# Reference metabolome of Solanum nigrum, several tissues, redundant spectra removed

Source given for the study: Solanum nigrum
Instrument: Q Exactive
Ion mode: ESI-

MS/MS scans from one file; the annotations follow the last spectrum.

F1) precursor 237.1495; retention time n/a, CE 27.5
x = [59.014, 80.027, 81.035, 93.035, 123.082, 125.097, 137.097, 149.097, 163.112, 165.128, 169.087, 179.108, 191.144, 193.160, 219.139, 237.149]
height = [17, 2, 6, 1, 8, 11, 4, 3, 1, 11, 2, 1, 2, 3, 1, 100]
label = ["C2H3O2-", "C5H4O-•", "C5H5O-", "C6H5O-", "C8H11O-", "C8H13O-", "C9H13O-", "C10H13O- (C4H8O2 lost)", "C11H15O- (C3H6O2 lost)", "C11H17O- (C3H4O2 lost)", "C9H13O3- (C5H8 lost)", "C11H15O2- (C3H6O lost)", "C13H19O- (CH2O2 lost)", "C13H21O- (CO2 lost)", "C14H19O2- (H2O lost)", "C14H21O3- precursor"]
F2) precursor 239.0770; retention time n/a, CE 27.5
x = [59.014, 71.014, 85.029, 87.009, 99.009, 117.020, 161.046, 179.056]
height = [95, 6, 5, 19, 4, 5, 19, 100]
label = ["C2H3O2-", "C3H3O2-", "C4H5O2-", "C3H3O3-", "C4H3O3-", "C4H5O4-", "C6H9O5- (C2H6O3 lost)", "C6H11O6- (C2H4O2 lost)"]
F3) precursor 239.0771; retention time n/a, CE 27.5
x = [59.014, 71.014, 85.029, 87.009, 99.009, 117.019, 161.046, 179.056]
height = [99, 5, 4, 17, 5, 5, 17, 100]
label = ["C2H3O2-", "C3H3O2-", "C4H5O2-", "C3H3O3-", "C4H3O3-", "C4H5O4-", "C6H9O5- (C2H6O3 lost)", "C6H11O6- (C2H4O2 lost)"]
F4) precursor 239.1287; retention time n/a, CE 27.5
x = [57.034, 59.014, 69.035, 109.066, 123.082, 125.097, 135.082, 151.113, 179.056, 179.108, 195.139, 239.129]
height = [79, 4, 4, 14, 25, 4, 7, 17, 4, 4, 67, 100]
label = ["C3H5O-", "C2H3O2-", "C4H5O-", "C7H9O-", "C8H11O-", "C8H13O-", "C9H11O-", "C10H15O- (C3H4O3 lost)", "", "C11H15O2- (C2H4O2 lost)", "C12H19O2- (CO2 lost)", "C13H19O4- precursor"]
F5) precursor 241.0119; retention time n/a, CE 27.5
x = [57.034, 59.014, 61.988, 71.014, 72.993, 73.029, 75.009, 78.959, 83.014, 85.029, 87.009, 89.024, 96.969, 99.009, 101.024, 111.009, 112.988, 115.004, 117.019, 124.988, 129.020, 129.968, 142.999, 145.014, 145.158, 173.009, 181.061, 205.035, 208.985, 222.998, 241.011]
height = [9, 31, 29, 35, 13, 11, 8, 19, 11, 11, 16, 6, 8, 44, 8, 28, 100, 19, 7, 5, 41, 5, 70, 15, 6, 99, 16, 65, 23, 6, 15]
label = ["C3H5O-", "C2H3O2-", "", "C3H3O2-", "C2HO3-", "C3H5O2-", "C2H3O3-", "O3P-", "C4H3O2-", "C4H5O2-", "C3H3O3-", "C3H5O3-", "H2O4P-", "C4H3O3-", "C4H5O3-", "C5H3O3-", "C4HO4-", "C4H3O4-", "C4H5O4-", "", "C5H5O4-", "", "C5H3O5- (CH7O3P lost)", "C5H5O5- (CH5O3P lost)", "", "", "", "", "C5H6O7P- (CH4O lost)", "", "C6H10O8P- precursor"]
F6) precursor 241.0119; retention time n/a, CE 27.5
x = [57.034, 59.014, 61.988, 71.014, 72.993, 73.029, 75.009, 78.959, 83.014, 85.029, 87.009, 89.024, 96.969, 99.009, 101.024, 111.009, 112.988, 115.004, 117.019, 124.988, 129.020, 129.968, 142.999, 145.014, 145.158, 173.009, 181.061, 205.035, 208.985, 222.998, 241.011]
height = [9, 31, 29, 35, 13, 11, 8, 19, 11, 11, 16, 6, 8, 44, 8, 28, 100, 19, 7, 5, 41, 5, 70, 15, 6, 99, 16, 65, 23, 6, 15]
label = ["C3H5O-", "C2H3O2-", "", "C3H3O2-", "C2HO3-", "C3H5O2-", "C2H3O3-", "O3P-", "C4H3O2-", "C4H5O2-", "C3H3O3-", "C3H5O3-", "H2O4P-", "C4H3O3-", "C4H5O3-", "C5H3O3-", "C4HO4-", "C4H3O4-", "C4H5O4-", "", "C5H5O4-", "", "C5H3O5- (CH7O3P lost)", "C5H5O5- (CH5O3P lost)", "", "", "", "", "C5H6O7P- (CH4O lost)", "", "C6H10O8P- precursor"]
F7) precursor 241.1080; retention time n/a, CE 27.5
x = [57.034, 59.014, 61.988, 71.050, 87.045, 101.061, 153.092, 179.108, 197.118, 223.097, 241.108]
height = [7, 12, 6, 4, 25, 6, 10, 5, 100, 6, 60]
label = ["C3H5O-", "C2H3O2-", "", "C4H7O-", "C4H7O2-", "C5H9O2-", "C9H13O2- (C3H4O3 lost)", "C11H15O2- (CH2O3 lost)", "C11H17O3- (CO2 lost)", "", "C12H17O5- precursor"]
F8) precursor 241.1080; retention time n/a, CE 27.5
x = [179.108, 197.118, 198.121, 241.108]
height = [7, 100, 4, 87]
label = ["C11H15O2- (CH2O3 lost)", "C11H17O3- (CO2 lost)", "", "C12H17O5- precursor"]
F9) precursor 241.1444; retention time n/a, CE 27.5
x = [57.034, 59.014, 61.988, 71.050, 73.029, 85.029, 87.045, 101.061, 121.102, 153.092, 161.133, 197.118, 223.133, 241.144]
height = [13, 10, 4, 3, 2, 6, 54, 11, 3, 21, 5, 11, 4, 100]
label = ["C3H5O-", "C2H3O2-", "", "C4H7O-", "C3H5O2-", "C4H5O2-", "C4H7O2-", "C5H9O2-", "C9H13-", "C9H13O2- (C4H8O2 lost)", "C12H17- (CH4O4 lost)", "C11H17O3- (C2H4O lost)", "", "C13H21O4- precursor"]
F10) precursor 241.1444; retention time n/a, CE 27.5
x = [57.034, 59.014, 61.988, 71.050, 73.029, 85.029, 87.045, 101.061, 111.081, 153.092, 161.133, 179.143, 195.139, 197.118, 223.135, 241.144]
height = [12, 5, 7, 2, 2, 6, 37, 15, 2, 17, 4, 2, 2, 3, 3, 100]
label = ["C3H5O-", "C2H3O2-", "", "C4H7O-", "C3H5O2-", "C4H5O2-", "C4H7O2-", "C5H9O2-", "C7H11O-", "C9H13O2- (C4H8O2 lost)", "C12H17- (CH4O4 lost)", "", "C12H19O2- (CH2O2 lost)", "C11H17O3- (C2H4O lost)", "C13H19O3- (H2O lost)", "C13H21O4- precursor"]
F11) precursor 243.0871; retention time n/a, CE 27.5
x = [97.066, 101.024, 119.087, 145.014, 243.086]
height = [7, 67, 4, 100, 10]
label = ["C6H9O-", "C4H5O3-", "C9H11-", "C5H5O5- (C6H10O lost)", "C11H15O6- precursor"]
F12) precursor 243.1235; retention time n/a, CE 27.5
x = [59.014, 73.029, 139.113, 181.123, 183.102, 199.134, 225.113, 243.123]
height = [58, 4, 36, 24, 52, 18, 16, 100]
label = ["C2H3O2-", "C3H5O2-", "C9H15O-", "C11H17O2- (CH2O3 lost)", "C10H15O3- (C2H4O2 lost)", "C11H19O3- (CO2 lost)", "C12H17O4- (H2O lost)", "C12H19O5- precursor"]
F13) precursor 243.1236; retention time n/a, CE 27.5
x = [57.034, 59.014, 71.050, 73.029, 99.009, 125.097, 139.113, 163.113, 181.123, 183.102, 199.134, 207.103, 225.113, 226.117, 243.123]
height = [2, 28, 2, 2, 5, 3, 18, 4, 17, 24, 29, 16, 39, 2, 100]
label = ["C3H5O-", "C2H3O2-", "C4H7O-", "C3H5O2-", "C4H3O3-", "C8H13O-", "C9H15O-", "C11H15O- (CH4O4 lost)", "C11H17O2- (CH2O3 lost)", "C10H15O3- (C2H4O2 lost)", "C11H19O3- (CO2 lost)", "C12H15O3- (2 H2O lost)", "C12H17O4- (H2O lost)", "", "C12H19O5- precursor"]
F14) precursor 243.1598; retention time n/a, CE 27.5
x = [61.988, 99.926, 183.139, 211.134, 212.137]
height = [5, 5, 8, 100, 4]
label = ["", "", "C11H19O2- (C2H4O2 lost)", "C12H19O3- (CH4O lost)", ""]
F15) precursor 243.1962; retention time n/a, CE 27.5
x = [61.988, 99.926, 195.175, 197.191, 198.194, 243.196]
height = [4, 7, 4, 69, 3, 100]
label = ["", "", "C13H23O- (CH4O2 lost)", "C13H25O- (CH2O2 lost)", "", "C14H27O3- precursor"]
F16) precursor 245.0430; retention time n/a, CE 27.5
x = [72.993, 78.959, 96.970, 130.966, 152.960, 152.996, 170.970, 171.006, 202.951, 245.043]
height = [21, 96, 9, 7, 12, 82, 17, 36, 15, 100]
label = ["C2HO3-", "O3P-", "H2O4P-", "", "", "C3H6O5P- (C3H8O3 lost)", "C2H4O7P- (C4H10O lost)", "C3H8O6P- (C3H6O2 lost)", "", "C6H14O8P- precursor"]
F17) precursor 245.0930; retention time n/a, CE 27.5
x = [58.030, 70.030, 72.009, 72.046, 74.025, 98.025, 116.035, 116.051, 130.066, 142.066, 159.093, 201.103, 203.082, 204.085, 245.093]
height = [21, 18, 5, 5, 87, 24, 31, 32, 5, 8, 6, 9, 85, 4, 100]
label = ["C2H4NO-", "C3H4NO-", "C2H2NO2-", "C3H6NO-", "C2H4NO2- glycinate", "C4H4NO2-", "C4H6NO3-", "C8H6N-", "C9H8N-", "C10H8N-", "C10H11N2- (C3H2O3 lost)", "", "C11H11N2O2- (C2H2O lost)", "", "C13H13N2O3- precursor"]
F18) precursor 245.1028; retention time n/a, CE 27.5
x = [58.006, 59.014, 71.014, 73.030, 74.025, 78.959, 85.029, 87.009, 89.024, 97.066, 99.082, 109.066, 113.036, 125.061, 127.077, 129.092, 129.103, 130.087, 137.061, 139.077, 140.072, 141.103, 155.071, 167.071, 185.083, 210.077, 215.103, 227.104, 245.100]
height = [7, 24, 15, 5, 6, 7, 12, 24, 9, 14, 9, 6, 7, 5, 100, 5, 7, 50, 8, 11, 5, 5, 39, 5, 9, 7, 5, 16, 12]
label = ["", "C2H3O2-", "C3H3O2-", "C3H5O2-", "", "", "C4H5O2-", "C3H3O3-", "C3H5O3-", "C6H9O-", "C6H11O-", "C7H9O-", "", "C7H9O2-", "C7H11O2-", "C7H13O2-", "", "", "C8H9O2-", "C8H11O2-", "", "", "C8H11O3- (C3H6O3 lost)", "C9H11O3- (C2H6O3 lost)", "C9H13O4- (C2H4O2 lost)", "", "", "", ""]

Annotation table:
F1 (237.1495): Composition C14H21O3-; not identified further.
F2 (239.0770): Composition C8H15O8-; not identified further.
F3 (239.0771): Composition C8H15O8-; not identified further.
F4 (239.1287): Composition C13H19O4-; not identified further.
F5 (241.0119): Level 4: C6H10O8P-.
F6 (241.0119): Precursor ion composition C6H10O8P-; no structure assigned.
F7 (241.1080): C12H17O5-; most likely C12H18O5 as [M-H]-. No structure assigned.
F8 (241.1080): C12H17O5-; most likely C12H18O5 as [M-H]-. No structure assigned.
F9 (241.1444): Composition C13H21O4-; not identified further.
F10 (241.1444): Composition C13H21O4-; not identified further. Likely class: Fatty Acyls.
F11 (243.0871): C11H15O6-; most likely C11H16O6 as [M-H]-. No structure assigned.
F12 (243.1235): Composition C12H19O5-; not identified further.
F13 (243.1236): Composition C12H19O5-; not identified further.
F14 (243.1598): Composition C13H23O4-; not identified further.
F15 (243.1962): Composition C14H27O3-; not identified further. Likely class: Fatty Acyls.
F16 (245.0430): Composition C6H14O8P-; not identified further.
F17 (245.0930): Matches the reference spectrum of N-Acetyltryptophan. Formula C13H14N2O3, ion [M-H]-, structure CC(=O)NC(Cc1c[nH]c2ccccc12)C(=O)O.
F18 (245.1028): Composition C11H17O6-; not identified further.
